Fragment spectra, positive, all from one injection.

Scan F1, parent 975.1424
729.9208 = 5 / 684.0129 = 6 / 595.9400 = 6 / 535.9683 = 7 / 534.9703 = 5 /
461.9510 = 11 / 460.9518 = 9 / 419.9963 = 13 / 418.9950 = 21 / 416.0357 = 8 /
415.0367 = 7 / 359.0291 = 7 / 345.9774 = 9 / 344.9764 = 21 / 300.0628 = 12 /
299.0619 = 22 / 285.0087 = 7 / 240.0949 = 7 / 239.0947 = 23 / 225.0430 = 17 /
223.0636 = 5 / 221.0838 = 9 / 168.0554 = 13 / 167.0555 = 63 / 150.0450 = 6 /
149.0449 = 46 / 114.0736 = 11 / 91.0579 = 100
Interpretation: Unassigned. Eluted at 11.6 min.

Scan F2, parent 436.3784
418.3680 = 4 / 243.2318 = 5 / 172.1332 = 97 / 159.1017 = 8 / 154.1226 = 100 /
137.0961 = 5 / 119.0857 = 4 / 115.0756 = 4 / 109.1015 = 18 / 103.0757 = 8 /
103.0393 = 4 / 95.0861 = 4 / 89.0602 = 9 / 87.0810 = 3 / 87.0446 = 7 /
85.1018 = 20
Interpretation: Likely formula C27H49NO3 ([M+H]+, ion C27H50NO3+). Eluted at 11.3 min.
Assigned peaks: 85.1018 C6H13+; 87.0446 C4H7O2+; 95.0861 C7H11+; 103.0757 C5H11O2+; 109.1015 C8H13+; 119.0857 C9H11+; 137.0961 C9H13O+; 154.1226 C9H16NO+; 159.1017 C8H15O3+; 172.1332 C9H18NO2+; 243.2318 C15H31O2+ (loss of C12H19NO); 418.3680 C27H48NO2+ (loss of H2O)

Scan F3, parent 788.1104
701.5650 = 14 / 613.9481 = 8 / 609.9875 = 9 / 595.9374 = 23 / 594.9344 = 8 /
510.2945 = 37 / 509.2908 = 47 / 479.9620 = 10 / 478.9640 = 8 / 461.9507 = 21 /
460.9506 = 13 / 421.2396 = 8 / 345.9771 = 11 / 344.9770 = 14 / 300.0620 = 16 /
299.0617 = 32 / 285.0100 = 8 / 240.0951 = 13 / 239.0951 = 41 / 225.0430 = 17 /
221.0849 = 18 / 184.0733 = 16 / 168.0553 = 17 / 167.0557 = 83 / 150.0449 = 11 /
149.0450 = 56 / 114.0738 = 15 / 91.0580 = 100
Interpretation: Not annotated. Eluted at 12.2 min.

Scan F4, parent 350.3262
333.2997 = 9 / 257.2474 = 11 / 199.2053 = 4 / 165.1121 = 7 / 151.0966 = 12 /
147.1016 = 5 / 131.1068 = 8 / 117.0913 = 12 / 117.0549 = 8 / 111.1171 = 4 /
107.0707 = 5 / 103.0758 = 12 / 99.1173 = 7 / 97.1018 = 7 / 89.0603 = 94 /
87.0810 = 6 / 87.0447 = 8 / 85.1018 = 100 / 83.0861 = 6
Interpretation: Likely formula C19H40O4 ([M+NH4]+, ion C19H44NO4+). Eluted at 11.0 min.
Candidates for C19H40O4 [M+NH4]+, with the chance of each: 2-[2-(2-tridecoxyethoxy)ethoxy]ethanol, CCCCCCCCCCCCCOCCOCCOCCO (0.46); 2-[2-[2-(11-methyldodecoxy)ethoxy]ethoxy]ethanol, CC(C)CCCCCCCCCCOCCOCCOCCO (0.05); CCCCCCCCCCCCOCCCOCCOCCO (in silico) (0.03); not listed (0.46)
Assigned peaks: 83.0861 C6H11+; 85.1018 C6H13+; 87.0447 C4H7O2+; 87.0810 C5H11O+; 97.1018 C7H13+; 99.1173 C7H15+; 103.0758 C5H11O2+; 107.0707 C4H11O3+; 117.0549 C5H9O3+; 117.0913 C6H13O2+; 131.1068 C7H15O2+; 147.1016 C7H15O3+; 151.0966 C6H15O4+ (loss of C13H29N); 165.1121 C7H17O4+ (loss of C12H27N); 257.2474 C16H33O2+ (loss of C3H11NO2); 333.2997 C19H41O4+ (loss of NH3)

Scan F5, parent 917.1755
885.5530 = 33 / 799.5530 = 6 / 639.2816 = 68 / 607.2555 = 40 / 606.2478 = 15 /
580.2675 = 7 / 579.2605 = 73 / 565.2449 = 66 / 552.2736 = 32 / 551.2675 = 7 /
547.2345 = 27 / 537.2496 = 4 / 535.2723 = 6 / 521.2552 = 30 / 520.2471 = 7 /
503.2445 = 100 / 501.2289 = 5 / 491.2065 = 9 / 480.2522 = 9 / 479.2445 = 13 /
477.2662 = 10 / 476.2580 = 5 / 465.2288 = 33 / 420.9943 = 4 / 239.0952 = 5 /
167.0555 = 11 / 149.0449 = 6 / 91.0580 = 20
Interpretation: Unknown. Eluted at 11.5 min.

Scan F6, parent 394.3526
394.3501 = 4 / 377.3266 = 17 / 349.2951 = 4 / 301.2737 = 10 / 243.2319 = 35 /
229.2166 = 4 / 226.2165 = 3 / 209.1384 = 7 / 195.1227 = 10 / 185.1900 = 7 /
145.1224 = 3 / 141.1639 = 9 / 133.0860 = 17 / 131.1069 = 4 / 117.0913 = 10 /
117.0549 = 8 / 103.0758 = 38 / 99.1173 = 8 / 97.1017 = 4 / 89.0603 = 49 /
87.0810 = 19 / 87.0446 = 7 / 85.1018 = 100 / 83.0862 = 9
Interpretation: Likely formula C21H44O5 ([M+NH4]+, ion C21H48NO5+). Likely class: Organooxygen compounds. Eluted at 10.9 min.
Candidates for C21H44O5 [M+NH4]+, with the chance of each: CCCCCCCCCCOCCOCC(C)OCC(C)OCC(C)O (in silico) (0.10); not listed (0.90)
Assigned peaks: 83.0862 C6H11+; 85.1018 C6H13+; 87.0446 C4H7O2+; 87.0810 C5H11O+; 97.1017 C7H13+; 99.1173 C7H15+; 103.0758 C5H11O2+; 117.0549 C5H9O3+; 117.0913 C6H13O2+; 141.1639 C10H21+; 185.1900 C12H25O+; 195.1227 C8H19O5+ (loss of C13H29N); 209.1384 C9H21O5+ (loss of C12H27N); 301.2737 C18H37O3+ (loss of C3H11NO2); 377.3266 C21H45O5+ (loss of NH3); 394.3501 precursor

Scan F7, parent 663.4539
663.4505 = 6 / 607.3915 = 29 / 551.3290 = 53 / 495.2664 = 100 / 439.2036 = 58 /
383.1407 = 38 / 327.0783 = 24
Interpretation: Level 2: Tris(2,4-di-tert-butylphenyl)phosphate | C42H63O4P | [M+H]+ | CC(C)(C)c1ccc(OP(=O)(Oc2ccc(C(C)(C)C)cc2C(C)(C)C)Oc2ccc(C(C)(C)C)cc2C(C)(C)C)c(C(C)(C)C)c1. Eluted at 12.2 min.
Assigned peaks: 383.1407 C22H24O4P+; 439.2036 C26H32O4P+; 495.2664 C30H40O4P+ (loss of C12H24); 551.3290 C34H48O4P+ (loss of C8H16); 607.3915 C38H56O4P+ (loss of C4H8); 663.4505 precursor

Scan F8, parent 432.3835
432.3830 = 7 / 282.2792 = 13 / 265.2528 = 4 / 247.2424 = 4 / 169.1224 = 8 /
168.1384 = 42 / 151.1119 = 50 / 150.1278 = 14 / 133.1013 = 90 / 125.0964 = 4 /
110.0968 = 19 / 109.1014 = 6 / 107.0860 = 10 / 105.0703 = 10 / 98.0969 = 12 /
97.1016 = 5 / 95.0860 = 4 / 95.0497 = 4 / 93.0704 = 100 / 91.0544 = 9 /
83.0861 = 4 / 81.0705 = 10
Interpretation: Likely formula C28H49NO2 ([M+H]+, ion C28H50NO2+). Eluted at 11.6 min.
Assigned peaks: 81.0705 C6H9+; 83.0861 C6H11+; 91.0544 C7H7+; 93.0704 C7H9+; 95.0860 C7H11+; 97.1016 C7H13+; 98.0969 C6H12N+; 105.0703 C8H9+; 107.0860 C8H11+; 109.1014 C8H13+; 110.0968 C7H12N+; 125.0964 C8H13O+; 133.1013 C10H13+; 150.1278 C10H16N+; 151.1119 C10H15O+; 168.1384 C10H18NO+; 169.1224 C10H17O2+; 247.2424 C18H31+ (loss of C10H19NO2); 282.2792 C18H36NO+ (loss of C10H14O); 432.3830 precursor

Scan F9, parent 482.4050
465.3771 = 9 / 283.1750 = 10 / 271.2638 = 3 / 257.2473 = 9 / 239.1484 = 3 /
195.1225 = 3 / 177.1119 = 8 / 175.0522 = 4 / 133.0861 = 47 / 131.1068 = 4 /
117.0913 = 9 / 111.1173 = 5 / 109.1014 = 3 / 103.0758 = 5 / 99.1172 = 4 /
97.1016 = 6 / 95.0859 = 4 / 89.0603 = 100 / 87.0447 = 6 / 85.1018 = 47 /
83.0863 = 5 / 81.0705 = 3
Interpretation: Likely formula C25H52O7 ([M+NH4]+, ion C25H56NO7+). Likely class: Organooxygen compounds. Eluted at 11.0 min.
Candidates for C25H52O7 [M+NH4]+, with the chance of each: CCCCCCCCCCCCCOCCOCCOCCOCCOCCOCCO (0.30); CC(C)CCCCCCCCCCOCCOCCOCCOCCOCCOCCO (0.09); not listed (0.61)
Assigned peaks: 83.0863 C6H11+; 85.1018 C6H13+; 87.0447 C4H7O2+; 97.1016 C7H13+; 103.0758 C5H11O2+; 111.1173 C8H15+; 117.0913 C6H13O2+; 131.1068 C7H15O2+; 257.2473 C16H33O2+; 283.1750 C12H27O7+ (loss of C13H29N)

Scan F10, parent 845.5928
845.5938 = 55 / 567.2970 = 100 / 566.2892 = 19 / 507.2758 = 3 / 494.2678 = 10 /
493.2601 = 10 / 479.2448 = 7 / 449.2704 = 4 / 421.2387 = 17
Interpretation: No confident match or formula. Eluted at 11.3 min.

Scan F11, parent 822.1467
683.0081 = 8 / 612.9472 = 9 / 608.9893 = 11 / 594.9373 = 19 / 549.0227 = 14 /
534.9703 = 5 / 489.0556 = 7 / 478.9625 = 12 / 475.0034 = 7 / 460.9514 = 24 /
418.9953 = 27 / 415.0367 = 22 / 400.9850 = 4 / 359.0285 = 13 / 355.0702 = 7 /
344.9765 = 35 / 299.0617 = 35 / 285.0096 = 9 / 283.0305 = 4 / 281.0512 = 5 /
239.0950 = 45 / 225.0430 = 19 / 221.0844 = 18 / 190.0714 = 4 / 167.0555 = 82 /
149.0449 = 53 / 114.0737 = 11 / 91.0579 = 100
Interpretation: No confident match or formula. Eluted at 12.2 min.

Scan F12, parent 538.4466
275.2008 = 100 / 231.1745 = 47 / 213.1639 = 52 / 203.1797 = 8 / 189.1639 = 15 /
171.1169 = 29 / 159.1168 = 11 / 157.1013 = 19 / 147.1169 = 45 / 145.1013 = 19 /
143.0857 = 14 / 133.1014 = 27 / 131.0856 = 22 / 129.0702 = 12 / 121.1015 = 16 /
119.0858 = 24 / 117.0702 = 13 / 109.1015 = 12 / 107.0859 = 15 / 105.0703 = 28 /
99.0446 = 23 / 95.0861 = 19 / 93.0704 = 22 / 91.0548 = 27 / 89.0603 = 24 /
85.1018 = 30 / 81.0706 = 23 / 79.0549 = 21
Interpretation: Ion formula probably C32H60NO5+. Eluted at 12.3 min.
Assigned peaks: 79.0549 C6H7+; 81.0706 C6H9+; 85.1018 C6H13+; 91.0548 C7H7+; 93.0704 C7H9+; 95.0861 C7H11+; 99.0446 C5H7O2+; 105.0703 C8H9+; 107.0859 C8H11+; 109.1015 C8H13+; 117.0702 C9H9+; 119.0858 C9H11+; 121.1015 C9H13+; 129.0702 C10H9+; 131.0856 C10H11+; 133.1014 C10H13+; 143.0857 C11H11+; 145.1013 C11H13+; 147.1169 C11H15+; 157.1013 C12H13+; 159.1168 C12H15+; 171.1169 C13H15+; 189.1639 C14H21+; 203.1797 C15H23+; 213.1639 C16H21+; 231.1745 C16H23O+; 275.2008 C18H27O2+

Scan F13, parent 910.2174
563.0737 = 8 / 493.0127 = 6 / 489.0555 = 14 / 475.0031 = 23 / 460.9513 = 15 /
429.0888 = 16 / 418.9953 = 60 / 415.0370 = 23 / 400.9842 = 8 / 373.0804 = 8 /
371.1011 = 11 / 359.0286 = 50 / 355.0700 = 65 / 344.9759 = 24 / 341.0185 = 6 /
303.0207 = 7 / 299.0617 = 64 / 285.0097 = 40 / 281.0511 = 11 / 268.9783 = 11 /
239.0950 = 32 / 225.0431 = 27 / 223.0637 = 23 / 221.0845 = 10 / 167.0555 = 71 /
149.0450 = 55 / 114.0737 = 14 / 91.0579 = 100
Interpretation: Unknown. Eluted at 11.5 min.

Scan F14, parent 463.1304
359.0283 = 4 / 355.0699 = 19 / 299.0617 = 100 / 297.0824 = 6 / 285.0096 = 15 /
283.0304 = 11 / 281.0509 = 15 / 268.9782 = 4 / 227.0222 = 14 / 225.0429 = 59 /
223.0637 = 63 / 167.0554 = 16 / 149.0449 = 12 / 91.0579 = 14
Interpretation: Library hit: CC1CN(c2ccc(OC(F)(F)F)cc2)CC(C)N1S(=O)(=O)c1cccc2c1CC(C(=O)O)C2; C23H25F3N2O5S; [M+H-2H2O]+. Eluted at 10.8 min.
Assigned peaks: 91.0579 C4H11S+; 281.0509 C16H11NO2S+•; 283.0304 C15H9NO3S+•; 297.0824 C20H10FN2+ (loss of C3H12F2O3S); 299.0617 C16H13NO3S+•; 355.0699 C19H10F3N2O2+ (loss of C4H12OS)

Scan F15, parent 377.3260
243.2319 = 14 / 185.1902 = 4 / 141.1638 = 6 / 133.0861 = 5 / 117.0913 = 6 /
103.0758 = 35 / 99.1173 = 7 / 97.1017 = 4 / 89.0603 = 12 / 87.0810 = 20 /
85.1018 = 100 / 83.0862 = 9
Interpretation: Likely formula C21H44O5 ([M+H]+, ion C21H45O5+). Likely class: Organooxygen compounds. Eluted at 10.9 min.
Candidates for C21H44O5 [M+H]+, with the chance of each: CCCCCCCCCCOCCOCC(C)OCC(C)OCC(C)O (in silico) (0.14); not listed (0.86)
Assigned peaks: 83.0862 C6H11+; 85.1018 C6H13+; 87.0810 C5H11O+; 99.1173 C7H15+; 103.0758 C5H11O2+; 117.0913 C6H13O2+; 141.1638 C10H21+; 185.1902 C12H25O+ (loss of C9H20O4); 243.2319 C15H31O2+ (loss of C6H14O3)

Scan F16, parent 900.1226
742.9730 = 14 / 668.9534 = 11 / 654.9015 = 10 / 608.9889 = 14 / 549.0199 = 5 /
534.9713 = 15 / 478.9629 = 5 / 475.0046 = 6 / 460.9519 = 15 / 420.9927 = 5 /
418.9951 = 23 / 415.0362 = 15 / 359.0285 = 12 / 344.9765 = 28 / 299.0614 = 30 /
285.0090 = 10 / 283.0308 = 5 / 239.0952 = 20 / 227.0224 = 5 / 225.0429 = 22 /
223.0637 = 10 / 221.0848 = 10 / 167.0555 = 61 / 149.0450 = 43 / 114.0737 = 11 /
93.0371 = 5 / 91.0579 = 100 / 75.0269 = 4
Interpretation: No confident match or formula. Eluted at 11.3 min.

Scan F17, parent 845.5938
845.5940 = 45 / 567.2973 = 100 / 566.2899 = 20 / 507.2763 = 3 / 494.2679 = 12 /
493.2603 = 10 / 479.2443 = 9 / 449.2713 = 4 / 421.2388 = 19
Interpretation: Unknown. Eluted at 12.3 min.

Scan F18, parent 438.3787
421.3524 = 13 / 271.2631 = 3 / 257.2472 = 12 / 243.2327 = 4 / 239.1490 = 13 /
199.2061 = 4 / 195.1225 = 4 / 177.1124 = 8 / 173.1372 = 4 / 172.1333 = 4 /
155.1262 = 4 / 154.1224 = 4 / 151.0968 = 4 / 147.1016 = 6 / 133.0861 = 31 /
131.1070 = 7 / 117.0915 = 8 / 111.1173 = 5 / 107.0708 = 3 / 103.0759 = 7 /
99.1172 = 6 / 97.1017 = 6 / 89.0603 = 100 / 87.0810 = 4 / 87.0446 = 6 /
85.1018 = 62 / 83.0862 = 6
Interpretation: Likely formula C23H48O6 ([M+NH4]+, ion C23H52NO6+). Likely class: Organooxygen compounds. Eluted at 11.1 min.
Candidates for C23H48O6 [M+NH4]+, with the chance of each: CCCCCCCCCCOCC(C)OCC(C)OCC(C)OCCOCCO (in silico) (0.17); not listed (0.83)
Assigned peaks: 83.0862 C6H11+; 85.1018 C6H13+; 87.0446 C4H7O2+; 97.1017 C7H13+; 99.1172 C7H15+; 103.0759 C5H11O2+; 111.1173 C8H15+; 117.0915 C6H13O2+; 131.1070 C7H15O2+; 147.1016 C7H15O3+; 151.0968 C6H15O4+; 239.1490 C10H23O6+ (loss of C13H29N); 421.3524 C23H49O6+ (loss of NH3)

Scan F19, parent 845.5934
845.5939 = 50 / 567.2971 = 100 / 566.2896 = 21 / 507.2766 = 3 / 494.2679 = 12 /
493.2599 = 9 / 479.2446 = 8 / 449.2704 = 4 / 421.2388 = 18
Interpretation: Unknown. Eluted at 11.6 min.

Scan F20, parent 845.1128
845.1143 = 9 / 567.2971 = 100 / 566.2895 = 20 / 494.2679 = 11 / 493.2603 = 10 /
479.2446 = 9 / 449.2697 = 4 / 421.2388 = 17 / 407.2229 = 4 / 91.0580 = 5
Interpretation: Unassigned. Eluted at 11.2 min.

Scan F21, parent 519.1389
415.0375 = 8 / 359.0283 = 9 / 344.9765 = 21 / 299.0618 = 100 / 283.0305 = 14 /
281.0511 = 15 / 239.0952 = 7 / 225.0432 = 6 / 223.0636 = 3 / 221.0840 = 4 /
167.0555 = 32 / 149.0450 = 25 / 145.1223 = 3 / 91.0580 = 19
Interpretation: Unassigned. Eluted at 11.1 min.

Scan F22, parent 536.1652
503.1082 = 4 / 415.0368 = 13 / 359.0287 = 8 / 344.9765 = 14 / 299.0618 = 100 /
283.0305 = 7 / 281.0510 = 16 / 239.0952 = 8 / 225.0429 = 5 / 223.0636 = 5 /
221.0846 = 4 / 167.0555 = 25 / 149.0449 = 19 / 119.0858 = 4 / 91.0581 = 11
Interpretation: Unknown. Eluted at 11.8 min.

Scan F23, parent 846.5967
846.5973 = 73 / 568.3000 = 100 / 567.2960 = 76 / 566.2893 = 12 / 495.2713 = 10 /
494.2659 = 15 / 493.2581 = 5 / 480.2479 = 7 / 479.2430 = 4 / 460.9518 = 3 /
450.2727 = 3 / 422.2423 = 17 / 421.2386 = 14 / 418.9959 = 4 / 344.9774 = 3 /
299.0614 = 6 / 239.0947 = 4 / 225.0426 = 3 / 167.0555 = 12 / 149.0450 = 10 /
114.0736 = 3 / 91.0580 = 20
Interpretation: Unassigned. Eluted at 11.4 min.

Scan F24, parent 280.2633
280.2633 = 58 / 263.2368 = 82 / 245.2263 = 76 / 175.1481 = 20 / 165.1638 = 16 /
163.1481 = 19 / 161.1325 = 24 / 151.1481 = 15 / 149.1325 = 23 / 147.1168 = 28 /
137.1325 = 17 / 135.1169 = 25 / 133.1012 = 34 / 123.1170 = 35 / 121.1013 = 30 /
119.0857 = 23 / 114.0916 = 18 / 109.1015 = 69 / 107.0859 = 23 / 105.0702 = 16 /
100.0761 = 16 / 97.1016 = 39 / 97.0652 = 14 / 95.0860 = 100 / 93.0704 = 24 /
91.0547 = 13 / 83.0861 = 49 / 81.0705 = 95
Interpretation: The ion is C18H34NO+. Likely class: Fatty Acyls. Eluted at 10.8 min.
Assigned peaks: 81.0705 C6H9+ (loss of C12H25NO); 83.0861 C6H11+ (loss of C12H23NO); 91.0547 C7H7+ (loss of C11H27NO); 93.0704 C7H9+ (loss of C11H25NO); 95.0860 C7H11+ (loss of C11H23NO); 97.0652 C6H9O+ (loss of C12H25N); 97.1016 C7H13+ (loss of C11H21NO); 100.0761 C5H10NO+ (loss of C13H24); 105.0702 C8H9+ (loss of C10H25NO); 107.0859 C8H11+ (loss of C10H23NO); 109.1015 C8H13+ (loss of C10H21NO); 114.0916 C6H12NO+ (loss of C12H22); 119.0857 C9H11+ (loss of C9H23NO); 121.1013 C9H13+ (loss of C9H21NO); 123.1170 C9H15+ (loss of C9H19NO); 133.1012 C10H13+ (loss of C8H21NO); 135.1169 C10H15+ (loss of C8H19NO); 137.1325 C10H17+ (loss of C8H17NO); 147.1168 C11H15+ (loss of C7H19NO); 149.1325 C11H17+ (loss of C7H17NO); 151.1481 C11H19+ (loss of C7H15NO); 163.1481 C12H19+ (loss of C6H15NO); 165.1638 C12H21+ (loss of C6H13NO); 245.2263 C18H29+ (loss of H2O + NH3); 263.2368 C18H31O+ (loss of NH3); 280.2633 precursor

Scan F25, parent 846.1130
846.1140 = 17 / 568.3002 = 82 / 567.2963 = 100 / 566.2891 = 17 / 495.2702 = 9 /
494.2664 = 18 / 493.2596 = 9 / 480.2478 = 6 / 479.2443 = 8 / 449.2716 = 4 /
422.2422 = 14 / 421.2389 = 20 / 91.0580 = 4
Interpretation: No annotation. Eluted at 11.2 min.

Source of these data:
Source given for the study: environmental samples
Instrument: Q Exactive
Preparation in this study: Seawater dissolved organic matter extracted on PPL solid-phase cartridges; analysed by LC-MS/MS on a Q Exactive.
Sample metadata: setting: coastal survey (SMART); extract: PPL solid phase extraction; material: seawater dissolved organic matter (PPL extract)
Title: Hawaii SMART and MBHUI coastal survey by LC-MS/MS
